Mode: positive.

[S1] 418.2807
s [30-100%] | 191.0709 [C11H11O3+], 106.0505 [C3H8NO3+], 181.0501 [C9H9O4+], 60.0453 [C2H6NO+], 183.0660 [C9H11O4+], 401.1608, 167.0708 [C9H11O3+]
m [10-30%] | 81.0707 [C6H9+], 382.2600 [C21H36NO5+ (loss of 2 H2O)], 364.2495 [C21H34NO4+ (loss of 3 H2O)], 135.1174 [C10H15+], 163.0759 [C10H11O2+], 93.0707 [C7H9+], 131.0496 [C9H7O+], 88.0401 [C3H6NO2+], 95.0862 [C7H11+], 107.0862 [C8H11+], 219.1021 [C13H15O3+], 221.1904 [C15H25O+], 123.0447 [C7H7O2+], 400.2707 [C21H38NO6+ (loss of H2O)], 105.0706 [C8H9+]
Annotation: C21H40NO7+; most likely C21H39NO7 as [M+H]+. No structure assigned. Confidence 0.94. Retention time: 734 s.

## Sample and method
Organism or sample type: Cyrtopodium glutiniferum
Mass spectrometer: Q Exactive Plus
Preparation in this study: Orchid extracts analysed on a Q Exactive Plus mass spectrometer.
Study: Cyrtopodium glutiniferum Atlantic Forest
